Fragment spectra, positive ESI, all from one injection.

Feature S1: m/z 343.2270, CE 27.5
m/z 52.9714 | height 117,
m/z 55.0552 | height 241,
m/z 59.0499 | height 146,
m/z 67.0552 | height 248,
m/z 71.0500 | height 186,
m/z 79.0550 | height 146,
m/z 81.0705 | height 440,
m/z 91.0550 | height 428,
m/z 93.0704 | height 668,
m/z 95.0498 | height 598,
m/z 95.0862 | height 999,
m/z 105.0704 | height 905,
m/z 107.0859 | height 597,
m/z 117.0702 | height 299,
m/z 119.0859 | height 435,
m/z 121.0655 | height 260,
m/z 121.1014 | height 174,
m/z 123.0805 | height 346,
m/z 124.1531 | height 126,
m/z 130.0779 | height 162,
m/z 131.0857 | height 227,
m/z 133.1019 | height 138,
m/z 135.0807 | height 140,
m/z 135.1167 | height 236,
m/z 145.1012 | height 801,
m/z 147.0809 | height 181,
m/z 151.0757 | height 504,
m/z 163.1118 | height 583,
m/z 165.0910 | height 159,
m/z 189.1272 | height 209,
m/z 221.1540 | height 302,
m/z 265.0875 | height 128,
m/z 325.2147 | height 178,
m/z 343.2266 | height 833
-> Ion formula C22H31O3+; adduct and structure open. (p = 1.00).
Peak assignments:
  343.2266: C22H31O3+ precursor
  221.1540: C14H21O2+
  189.1272: C13H17O+
  165.0910: C10H13O2+
  163.1118: C11H15O+
  151.0757: C9H11O2+
  147.0809: C10H11O+
  145.1012: C11H13+
  135.1167: C10H15+
  135.0807: C9H11O+
  133.1019: C10H13+
  131.0857: C10H11+
  130.0779: C10H10+•
  123.0805: C8H11O+
  121.1014: C9H13+
  121.0655: C8H9O+
  119.0859: C9H11+
  117.0702: C9H9+
  107.0859: C8H11+
  105.0704: C8H9+
  95.0862: C7H11+
  95.0498: C6H7O+
  93.0704: C7H9+
  91.0550: C7H7+
  81.0705: C6H9+
  79.0550: C6H7+
  71.0500: C4H7O+
  67.0552: C5H7+
  59.0499: C3H7O+
  55.0552: C4H7+

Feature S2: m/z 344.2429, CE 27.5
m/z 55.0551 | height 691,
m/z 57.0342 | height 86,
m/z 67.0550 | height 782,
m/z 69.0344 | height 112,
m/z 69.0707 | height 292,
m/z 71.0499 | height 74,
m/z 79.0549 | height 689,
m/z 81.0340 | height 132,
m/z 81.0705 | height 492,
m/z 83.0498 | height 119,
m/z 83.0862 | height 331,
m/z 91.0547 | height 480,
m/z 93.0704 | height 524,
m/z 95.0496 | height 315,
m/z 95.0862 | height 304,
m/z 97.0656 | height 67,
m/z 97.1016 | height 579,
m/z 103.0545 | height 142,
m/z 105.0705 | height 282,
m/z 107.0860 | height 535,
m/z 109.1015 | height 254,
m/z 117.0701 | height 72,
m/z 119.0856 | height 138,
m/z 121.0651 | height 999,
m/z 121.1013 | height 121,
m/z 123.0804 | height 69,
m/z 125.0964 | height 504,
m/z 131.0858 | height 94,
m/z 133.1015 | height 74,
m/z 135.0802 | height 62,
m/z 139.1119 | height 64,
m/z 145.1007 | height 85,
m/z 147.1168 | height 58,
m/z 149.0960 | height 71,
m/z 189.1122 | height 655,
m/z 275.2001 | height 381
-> Ion C18H34NO5+, likely [M+NH4]+ of C18H30O5; structure open. (p = 0.94).
Peak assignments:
  189.1122: C9H17O4+
  149.0960: C10H13O+
  147.1168: C11H15+
  145.1007: C11H13+
  139.1119: C9H15O+
  135.0802: C9H11O+
  133.1015: C10H13+
  131.0858: C10H11+
  125.0964: C8H13O+
  123.0804: C8H11O+
  121.1013: C9H13+
  121.0651: C8H9O+
  119.0856: C9H11+
  117.0701: C9H9+
  109.1015: C8H13+
  107.0860: C8H11+
  105.0705: C8H9+
  103.0545: C8H7+
  97.1016: C7H13+
  97.0656: C6H9O+
  95.0862: C7H11+
  95.0496: C6H7O+
  93.0704: C7H9+
  91.0547: C7H7+
  83.0862: C6H11+
  83.0498: C5H7O+
  81.0705: C6H9+
  81.0340: C5H5O+
  79.0549: C6H7+
  71.0499: C4H7O+
  69.0707: C5H9+
  69.0344: C4H5O+
  67.0550: C5H7+
  57.0342: C3H5O+
  55.0551: C4H7+

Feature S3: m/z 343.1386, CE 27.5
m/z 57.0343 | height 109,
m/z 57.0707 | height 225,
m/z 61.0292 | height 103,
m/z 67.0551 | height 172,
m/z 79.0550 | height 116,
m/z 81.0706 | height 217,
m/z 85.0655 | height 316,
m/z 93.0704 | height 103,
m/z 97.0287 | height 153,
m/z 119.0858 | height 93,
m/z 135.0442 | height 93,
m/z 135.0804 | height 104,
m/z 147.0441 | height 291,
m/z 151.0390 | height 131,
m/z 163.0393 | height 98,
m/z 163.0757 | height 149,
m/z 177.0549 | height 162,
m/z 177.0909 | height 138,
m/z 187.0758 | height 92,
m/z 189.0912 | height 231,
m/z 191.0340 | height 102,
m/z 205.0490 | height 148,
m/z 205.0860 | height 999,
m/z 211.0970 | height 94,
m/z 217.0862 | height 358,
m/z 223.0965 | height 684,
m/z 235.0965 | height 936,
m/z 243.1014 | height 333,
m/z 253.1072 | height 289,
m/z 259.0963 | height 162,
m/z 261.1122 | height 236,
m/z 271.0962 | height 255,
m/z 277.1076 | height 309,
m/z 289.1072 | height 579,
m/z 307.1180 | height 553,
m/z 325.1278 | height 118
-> Ion C16H23O8+, likely [M+H]+ of C16H22O8; structure open. (p = 0.94).
Peak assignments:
  325.1278: C16H21O7+
  307.1180: C16H19O6+
  289.1072: C16H17O5+
  277.1076: C15H17O5+
  271.0962: C16H15O4+
  261.1122: C15H17O4+
  259.0963: C15H15O4+
  253.1072: C13H17O5+
  243.1014: C15H15O3+
  235.0965: C13H15O4+
  223.0965: C12H15O4+
  217.0862: C13H13O3+
  211.0970: C11H15O4+
  205.0860: C12H13O3+
  189.0912: C12H13O2+
  187.0758: C12H11O2+
  177.0909: C11H13O2+
  177.0549: C10H9O3+
  163.0757: C10H11O2+
  163.0393: C9H7O3+
  151.0390: C8H7O3+
  147.0441: C9H7O2+
  135.0804: C9H11O+
  135.0442: C8H7O2+
  119.0858: C9H11+
  97.0287: C5H5O2+
  93.0704: C7H9+
  85.0655: C5H9O+
  81.0706: C6H9+
  79.0550: C6H7+
  67.0551: C5H7+
  61.0292: C2H5O2+
  57.0707: C4H9+
  57.0343: C3H5O+

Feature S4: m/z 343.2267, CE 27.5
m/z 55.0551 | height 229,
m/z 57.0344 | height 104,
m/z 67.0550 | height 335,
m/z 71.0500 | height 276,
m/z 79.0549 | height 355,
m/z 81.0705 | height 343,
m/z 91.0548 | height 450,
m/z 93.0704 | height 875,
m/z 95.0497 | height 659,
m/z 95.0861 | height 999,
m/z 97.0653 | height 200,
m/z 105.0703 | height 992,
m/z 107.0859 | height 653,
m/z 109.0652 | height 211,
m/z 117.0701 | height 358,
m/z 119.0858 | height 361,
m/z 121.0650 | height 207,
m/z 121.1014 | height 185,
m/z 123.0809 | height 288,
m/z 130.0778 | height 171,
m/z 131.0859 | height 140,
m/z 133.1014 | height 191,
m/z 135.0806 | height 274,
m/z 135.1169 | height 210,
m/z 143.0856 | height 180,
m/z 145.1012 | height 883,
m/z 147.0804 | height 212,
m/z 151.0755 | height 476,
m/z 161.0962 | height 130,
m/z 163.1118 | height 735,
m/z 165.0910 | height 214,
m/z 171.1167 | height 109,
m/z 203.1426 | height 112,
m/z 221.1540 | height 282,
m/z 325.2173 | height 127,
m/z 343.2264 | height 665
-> Ion formula C22H31O3+; adduct and structure open. (p = 1.00).
Peak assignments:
  343.2264: C22H31O3+ precursor
  325.2173: C22H29O2+
  221.1540: C14H21O2+
  203.1426: C14H19O+
  171.1167: C13H15+
  165.0910: C10H13O2+
  163.1118: C11H15O+
  161.0962: C11H13O+
  151.0755: C9H11O2+
  147.0804: C10H11O+
  145.1012: C11H13+
  143.0856: C11H11+
  135.1169: C10H15+
  135.0806: C9H11O+
  133.1014: C10H13+
  131.0859: C10H11+
  130.0778: C10H10+•
  123.0809: C8H11O+
  121.1014: C9H13+
  121.0650: C8H9O+
  119.0858: C9H11+
  117.0701: C9H9+
  109.0652: C7H9O+
  107.0859: C8H11+
  105.0703: C8H9+
  97.0653: C6H9O+
  95.0861: C7H11+
  95.0497: C6H7O+
  93.0704: C7H9+
  91.0548: C7H7+
  81.0705: C6H9+
  79.0549: C6H7+
  71.0500: C4H7O+
  67.0550: C5H7+
  57.0344: C3H5O+
  55.0551: C4H7+

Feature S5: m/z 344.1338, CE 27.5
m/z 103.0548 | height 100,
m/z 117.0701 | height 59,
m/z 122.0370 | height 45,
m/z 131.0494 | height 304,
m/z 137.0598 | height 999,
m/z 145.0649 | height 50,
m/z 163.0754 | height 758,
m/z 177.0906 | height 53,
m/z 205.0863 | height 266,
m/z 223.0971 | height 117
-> Ion C15H22NO8+, likely [M+NH4]+ of C15H18O8; structure open. (p = 0.72).
Peak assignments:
  223.0971: C12H15O4+
  205.0863: C12H13O3+
  177.0906: C11H13O2+
  163.0754: C10H11O2+
  145.0649: C10H9O+
  137.0598: C8H9O2+
  131.0494: C9H7O+
  117.0701: C9H9+
  103.0548: C8H7+

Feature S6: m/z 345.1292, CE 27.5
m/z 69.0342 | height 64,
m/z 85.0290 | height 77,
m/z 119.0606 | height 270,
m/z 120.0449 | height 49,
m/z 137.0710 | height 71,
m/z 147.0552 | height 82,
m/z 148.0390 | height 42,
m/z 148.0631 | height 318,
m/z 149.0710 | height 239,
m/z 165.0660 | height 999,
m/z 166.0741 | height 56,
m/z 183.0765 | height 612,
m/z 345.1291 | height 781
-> Ion C14H21N2O8+, likely [M+H]+ of C14H20N2O8; structure open. (p = 0.96).
Peak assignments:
  345.1291: C14H21N2O8+ precursor
  183.0765: C8H11N2O3+
  165.0660: C8H9N2O2+
  149.0710: C8H9N2O+
  148.0631: C8H8N2O+•
  148.0390: C8H6NO2+
  147.0552: C8H7N2O+
  137.0710: C7H9N2O+
  120.0449: C7H6NO+
  119.0606: C7H7N2+
  85.0290: C4H5O2+
  69.0342: C4H5O+

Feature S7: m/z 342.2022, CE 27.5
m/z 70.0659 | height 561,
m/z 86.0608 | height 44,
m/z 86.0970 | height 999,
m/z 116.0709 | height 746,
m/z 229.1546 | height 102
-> Ion C16H28N3O5+, likely [M+H]+ of C16H27N3O5; structure open. (p = 0.98).
Peak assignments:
  229.1546: C11H21N2O3+
  116.0709: C5H10NO2+
  86.0970: C5H12N+
  86.0608: C4H8NO+
  70.0659: C4H8N+

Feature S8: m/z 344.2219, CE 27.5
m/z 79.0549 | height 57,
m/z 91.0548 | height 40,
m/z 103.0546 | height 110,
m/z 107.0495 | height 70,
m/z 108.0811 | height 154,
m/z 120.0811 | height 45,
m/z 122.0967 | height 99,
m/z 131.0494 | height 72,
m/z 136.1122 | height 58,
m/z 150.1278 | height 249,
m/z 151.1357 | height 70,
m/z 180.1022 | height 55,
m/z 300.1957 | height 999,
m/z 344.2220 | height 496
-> Ion formula C21H30NO3+; adduct and structure open. (p = 0.97).
Peak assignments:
  344.2220: C21H30NO3+ precursor
  300.1957: C19H26NO2+
  180.1022: C10H14NO2+
  150.1278: C10H16N+
  136.1122: C9H14N+
  131.0494: C9H7O+
  122.0967: C8H12N+
  120.0811: C8H10N+
  108.0811: C7H10N+
  107.0495: C7H7O+
  103.0546: C8H7+
  91.0548: C7H7+
  79.0549: C6H7+

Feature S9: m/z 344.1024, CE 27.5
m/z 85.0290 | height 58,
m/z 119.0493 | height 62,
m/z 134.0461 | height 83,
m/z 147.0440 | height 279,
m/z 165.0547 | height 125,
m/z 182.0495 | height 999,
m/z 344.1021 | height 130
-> Ion C12H18N5O5S+, likely [M+H]+ of C12H17N5O5S; structure open. Class: Purine nucleosides. (p = 0.94).
Structure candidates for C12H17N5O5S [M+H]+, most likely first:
  CSc1nc(N)c2ncn(C3OC(CO)C(O)C(O)C3O)c2n1 (in silico): 0.09
  CSc1nc(N)c2ncn(C3OC(C(O)CO)C(O)C3O)c2n1 (in silico): 0.07
  CSc1nc(N)nc2c1ncn2C1OC(CO)C(O)C(O)C1O (in silico): 0.04
  something else: 0.80
Peak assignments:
  344.1021: C12H18N5O5S+ precursor
  182.0495: C6H8N5S+
  165.0547: C9H9O3+
  147.0440: C9H7O2+
  134.0461: C5H4N5+
  119.0493: C8H7O+
  85.0290: C4H5O2+

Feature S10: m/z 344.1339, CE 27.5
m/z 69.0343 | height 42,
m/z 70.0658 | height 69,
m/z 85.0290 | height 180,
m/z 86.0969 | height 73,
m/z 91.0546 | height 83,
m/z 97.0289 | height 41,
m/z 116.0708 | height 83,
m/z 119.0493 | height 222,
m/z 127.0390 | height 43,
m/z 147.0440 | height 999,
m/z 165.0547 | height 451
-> Ion formula C15H22NO8+; adduct and structure open. Class: Organooxygen compounds. (p = 1.00).
Peak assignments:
  165.0547: C9H9O3+
  147.0440: C9H7O2+
  127.0390: C6H7O3+
  119.0493: C8H7O+
  97.0289: C5H5O2+
  91.0546: C7H7+
  85.0290: C4H5O2+
  69.0343: C4H5O+

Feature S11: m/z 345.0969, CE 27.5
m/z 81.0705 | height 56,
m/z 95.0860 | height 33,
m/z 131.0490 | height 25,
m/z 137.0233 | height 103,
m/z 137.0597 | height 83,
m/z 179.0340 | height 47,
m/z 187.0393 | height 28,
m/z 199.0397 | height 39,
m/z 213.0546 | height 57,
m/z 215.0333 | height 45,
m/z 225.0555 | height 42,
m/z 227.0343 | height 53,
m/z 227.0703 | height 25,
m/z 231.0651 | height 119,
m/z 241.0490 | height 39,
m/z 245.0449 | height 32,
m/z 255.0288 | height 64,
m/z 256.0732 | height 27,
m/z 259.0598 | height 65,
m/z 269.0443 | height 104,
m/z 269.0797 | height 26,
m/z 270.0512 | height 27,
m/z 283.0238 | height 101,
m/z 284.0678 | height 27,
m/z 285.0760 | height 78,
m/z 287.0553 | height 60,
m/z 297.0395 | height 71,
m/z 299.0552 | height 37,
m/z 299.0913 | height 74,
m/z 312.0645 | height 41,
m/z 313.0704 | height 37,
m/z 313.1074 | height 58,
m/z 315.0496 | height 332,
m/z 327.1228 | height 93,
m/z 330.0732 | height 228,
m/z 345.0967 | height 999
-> Ion formula C18H17O7+; adduct and structure open. (p = 1.00).
Peak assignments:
  345.0967: C18H17O7+ precursor
  330.0732: C17H14O7+•
  315.0496: C16H11O7+
  313.0704: C17H13O6+
  299.0913: C17H15O5+
  299.0552: C16H11O6+
  297.0395: C16H9O6+
  287.0553: C15H11O6+
  285.0760: C16H13O5+
  269.0443: C15H9O5+
  259.0598: C14H11O5+
  245.0449: C13H9O5+
  241.0490: C14H9O4+
  231.0651: C13H11O4+
  227.0703: C14H11O3+
  227.0343: C13H7O4+
  225.0555: C14H9O3+
  215.0333: C12H7O4+
  213.0546: C13H9O3+
  199.0397: C12H7O3+
  187.0393: C11H7O3+
  179.0340: C9H7O4+
  137.0597: C8H9O2+
  137.0233: C7H5O3+
  131.0490: C9H7O+
  95.0860: C7H11+
  81.0705: C6H9+

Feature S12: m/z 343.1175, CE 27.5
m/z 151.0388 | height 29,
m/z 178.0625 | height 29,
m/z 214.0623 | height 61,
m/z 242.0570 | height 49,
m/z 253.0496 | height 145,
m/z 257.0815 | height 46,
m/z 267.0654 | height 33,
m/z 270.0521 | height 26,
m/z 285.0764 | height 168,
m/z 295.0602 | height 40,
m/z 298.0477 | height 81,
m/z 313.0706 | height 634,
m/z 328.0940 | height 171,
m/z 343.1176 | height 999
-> Ion C19H19O6+, likely [M+H]+ of C19H18O6; structure open. (p = 1.00).
Peak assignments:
  343.1176: C19H19O6+ precursor
  328.0940: C18H16O6+•
  313.0706: C17H13O6+
  295.0602: C17H11O5+
  285.0764: C16H13O5+
  267.0654: C16H11O4+
  257.0815: C15H13O4+
  253.0496: C15H9O4+
  151.0388: C8H7O3+

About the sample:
Study organism: Indigofera bungeana
Acquired on: Q Exactive
Study: Reference metabolome of Indigofera bungeana, several tissues, redundant spectra removed
